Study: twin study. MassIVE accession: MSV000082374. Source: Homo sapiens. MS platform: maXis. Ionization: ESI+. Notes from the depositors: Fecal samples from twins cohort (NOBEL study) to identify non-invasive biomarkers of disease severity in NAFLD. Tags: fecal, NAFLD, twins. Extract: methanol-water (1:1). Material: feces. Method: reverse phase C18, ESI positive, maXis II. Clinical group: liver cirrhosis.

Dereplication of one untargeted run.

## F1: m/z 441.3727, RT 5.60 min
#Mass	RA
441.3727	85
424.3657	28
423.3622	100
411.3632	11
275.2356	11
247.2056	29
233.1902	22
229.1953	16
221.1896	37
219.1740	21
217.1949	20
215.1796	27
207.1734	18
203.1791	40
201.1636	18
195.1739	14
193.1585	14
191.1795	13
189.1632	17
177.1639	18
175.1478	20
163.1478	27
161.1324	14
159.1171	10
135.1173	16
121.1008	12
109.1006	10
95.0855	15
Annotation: The ion is C30H49O2+. Class: Prenol lipids.

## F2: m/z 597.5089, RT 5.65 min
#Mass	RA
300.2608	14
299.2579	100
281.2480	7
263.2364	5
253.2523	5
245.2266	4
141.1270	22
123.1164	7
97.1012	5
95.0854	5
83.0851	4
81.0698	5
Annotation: The ion is C36H69O6+. Class: Fatty Acyls.

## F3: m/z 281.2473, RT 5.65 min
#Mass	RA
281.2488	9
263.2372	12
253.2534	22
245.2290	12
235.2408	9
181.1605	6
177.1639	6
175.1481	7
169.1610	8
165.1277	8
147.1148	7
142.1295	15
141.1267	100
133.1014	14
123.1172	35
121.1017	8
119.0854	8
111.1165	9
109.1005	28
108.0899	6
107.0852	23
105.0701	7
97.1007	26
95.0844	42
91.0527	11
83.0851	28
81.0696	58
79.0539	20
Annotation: The ion is C18H33O2+. May be an in-source fragment.

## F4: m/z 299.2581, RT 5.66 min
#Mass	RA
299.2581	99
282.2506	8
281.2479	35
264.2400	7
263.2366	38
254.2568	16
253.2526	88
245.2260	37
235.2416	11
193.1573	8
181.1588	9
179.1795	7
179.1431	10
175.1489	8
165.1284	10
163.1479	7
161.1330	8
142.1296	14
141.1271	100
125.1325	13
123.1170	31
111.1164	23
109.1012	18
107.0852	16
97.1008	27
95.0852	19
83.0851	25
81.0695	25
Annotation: The ion is C18H35O3+. Class: Fatty Acyls.

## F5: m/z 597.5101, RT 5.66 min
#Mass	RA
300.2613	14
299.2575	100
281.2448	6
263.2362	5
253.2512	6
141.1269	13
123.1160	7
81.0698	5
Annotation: The ion is C36H69O6+. Class: Fatty Acyls.

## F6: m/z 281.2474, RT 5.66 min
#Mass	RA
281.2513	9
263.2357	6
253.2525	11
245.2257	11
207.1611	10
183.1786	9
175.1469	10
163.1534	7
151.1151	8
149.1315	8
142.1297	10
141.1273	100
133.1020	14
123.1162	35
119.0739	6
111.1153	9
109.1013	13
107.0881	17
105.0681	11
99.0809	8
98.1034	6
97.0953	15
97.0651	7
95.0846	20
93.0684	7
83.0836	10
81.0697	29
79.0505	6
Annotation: The ion is C18H33O2+. May be an in-source fragment.

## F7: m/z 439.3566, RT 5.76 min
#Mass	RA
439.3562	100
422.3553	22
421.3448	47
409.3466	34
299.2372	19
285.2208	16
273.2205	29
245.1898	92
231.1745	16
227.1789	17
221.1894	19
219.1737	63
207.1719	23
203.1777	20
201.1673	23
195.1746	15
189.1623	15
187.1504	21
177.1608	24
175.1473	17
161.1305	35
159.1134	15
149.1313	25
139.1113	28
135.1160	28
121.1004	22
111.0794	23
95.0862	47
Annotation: The ion is C30H47O2+.

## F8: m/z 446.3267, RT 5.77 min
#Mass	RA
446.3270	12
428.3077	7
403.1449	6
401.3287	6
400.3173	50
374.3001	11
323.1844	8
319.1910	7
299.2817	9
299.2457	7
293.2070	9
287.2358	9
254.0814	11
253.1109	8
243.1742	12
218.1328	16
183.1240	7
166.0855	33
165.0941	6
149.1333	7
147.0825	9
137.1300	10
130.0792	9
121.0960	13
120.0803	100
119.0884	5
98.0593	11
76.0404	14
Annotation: The ion is C27H44NO4+. Class: Carboxylic acids and derivatives.

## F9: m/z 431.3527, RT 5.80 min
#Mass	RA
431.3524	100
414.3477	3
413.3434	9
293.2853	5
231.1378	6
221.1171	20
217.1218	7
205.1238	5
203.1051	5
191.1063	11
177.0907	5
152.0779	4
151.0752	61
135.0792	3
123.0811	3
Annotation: The ion is C28H47O3+. Class: Prenol lipids.

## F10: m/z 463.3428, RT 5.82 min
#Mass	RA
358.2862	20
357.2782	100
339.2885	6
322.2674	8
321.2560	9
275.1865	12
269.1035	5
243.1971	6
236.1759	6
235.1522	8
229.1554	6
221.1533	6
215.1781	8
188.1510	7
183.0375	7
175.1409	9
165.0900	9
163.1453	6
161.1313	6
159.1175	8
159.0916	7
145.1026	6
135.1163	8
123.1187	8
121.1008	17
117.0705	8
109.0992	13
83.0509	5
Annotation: The ion is C28H47O5+. Class: Steroids and steroid derivatives.

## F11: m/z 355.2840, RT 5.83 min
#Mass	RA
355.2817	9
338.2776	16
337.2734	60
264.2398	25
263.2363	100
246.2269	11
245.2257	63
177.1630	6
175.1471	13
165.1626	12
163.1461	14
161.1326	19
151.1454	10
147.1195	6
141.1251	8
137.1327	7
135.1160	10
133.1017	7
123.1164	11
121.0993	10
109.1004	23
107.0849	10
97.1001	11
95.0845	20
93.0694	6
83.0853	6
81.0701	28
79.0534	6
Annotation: C21H38O4, seen as [M+H]+: MG 18:2. (monoacylglycerol)

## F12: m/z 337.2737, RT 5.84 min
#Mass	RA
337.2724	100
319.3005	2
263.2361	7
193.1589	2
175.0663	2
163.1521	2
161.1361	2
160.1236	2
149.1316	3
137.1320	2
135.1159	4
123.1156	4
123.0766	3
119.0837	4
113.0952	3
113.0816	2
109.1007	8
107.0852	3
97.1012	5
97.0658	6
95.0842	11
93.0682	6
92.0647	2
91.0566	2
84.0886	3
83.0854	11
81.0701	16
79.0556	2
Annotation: The ion is C21H37O3+. Possibly an in-source product of F11.

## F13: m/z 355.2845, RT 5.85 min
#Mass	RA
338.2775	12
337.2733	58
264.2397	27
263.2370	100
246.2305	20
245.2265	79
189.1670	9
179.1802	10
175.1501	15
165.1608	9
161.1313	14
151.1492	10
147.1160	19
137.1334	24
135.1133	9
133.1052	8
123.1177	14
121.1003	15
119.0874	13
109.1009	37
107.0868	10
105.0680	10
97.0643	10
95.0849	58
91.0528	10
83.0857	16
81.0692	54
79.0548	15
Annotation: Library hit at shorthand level: MG 18:2 | C21H38O4 | [M+H]+. Belongs to monoacylglycerol.

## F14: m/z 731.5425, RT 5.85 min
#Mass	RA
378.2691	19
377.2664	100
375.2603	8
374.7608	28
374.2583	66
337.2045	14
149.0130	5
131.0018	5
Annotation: Lipid MG 18:2 (C21H38O4, [2M+Na]+); chains and positions are not fixed. Another ion of the same compound would help confirm this.

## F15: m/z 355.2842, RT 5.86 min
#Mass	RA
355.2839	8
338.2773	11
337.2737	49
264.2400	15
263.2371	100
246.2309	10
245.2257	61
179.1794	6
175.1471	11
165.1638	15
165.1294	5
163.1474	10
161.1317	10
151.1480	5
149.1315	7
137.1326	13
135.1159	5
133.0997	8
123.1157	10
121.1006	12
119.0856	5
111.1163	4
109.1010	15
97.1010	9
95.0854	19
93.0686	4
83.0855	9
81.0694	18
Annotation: C21H38O4, seen as [M+H]+: MG 18:2. Compound class: monoacylglycerol.

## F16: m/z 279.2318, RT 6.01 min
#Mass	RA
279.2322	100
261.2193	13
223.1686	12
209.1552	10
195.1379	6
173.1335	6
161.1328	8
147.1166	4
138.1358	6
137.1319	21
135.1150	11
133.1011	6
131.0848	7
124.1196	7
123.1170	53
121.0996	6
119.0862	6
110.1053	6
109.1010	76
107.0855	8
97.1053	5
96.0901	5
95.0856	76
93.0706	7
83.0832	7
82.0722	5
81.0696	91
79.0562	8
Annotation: The ion is C18H31O2+. Class: Fatty Acyls.

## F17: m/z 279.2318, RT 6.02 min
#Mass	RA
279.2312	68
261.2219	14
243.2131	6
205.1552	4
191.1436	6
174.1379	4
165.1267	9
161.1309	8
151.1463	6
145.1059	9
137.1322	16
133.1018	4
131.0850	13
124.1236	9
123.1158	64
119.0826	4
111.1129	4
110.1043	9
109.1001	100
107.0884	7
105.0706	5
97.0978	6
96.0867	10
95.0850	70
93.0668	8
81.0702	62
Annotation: The ion is C18H31O2+. Class: Fatty Acyls.

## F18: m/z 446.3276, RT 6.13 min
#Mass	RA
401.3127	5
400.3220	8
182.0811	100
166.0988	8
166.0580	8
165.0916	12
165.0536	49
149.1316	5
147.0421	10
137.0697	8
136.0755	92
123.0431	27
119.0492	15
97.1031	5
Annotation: The ion is C27H44NO4+. Class: Carboxylic acids and derivatives.

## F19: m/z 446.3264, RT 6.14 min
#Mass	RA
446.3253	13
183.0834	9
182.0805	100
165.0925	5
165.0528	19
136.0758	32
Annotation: Lipid FA 18:1 amide of tyrosine (C27H43NO4, [M+H]+), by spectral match. Double-bond position and branching are not determined. Compound class: N-acyl amide.

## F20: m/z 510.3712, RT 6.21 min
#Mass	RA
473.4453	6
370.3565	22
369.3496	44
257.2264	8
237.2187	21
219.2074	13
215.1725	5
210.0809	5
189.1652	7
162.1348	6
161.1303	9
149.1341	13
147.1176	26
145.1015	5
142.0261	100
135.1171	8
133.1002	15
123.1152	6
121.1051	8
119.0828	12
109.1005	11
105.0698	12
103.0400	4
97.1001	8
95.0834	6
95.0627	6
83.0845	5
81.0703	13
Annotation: C29H52NO4P, [M+H]+: CC(C)CCCC(C)C1CCC2C3CC=C4CC(OP(=O)(O)OCCN)CCC4(C)C3CCC12C or an isomer (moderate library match).
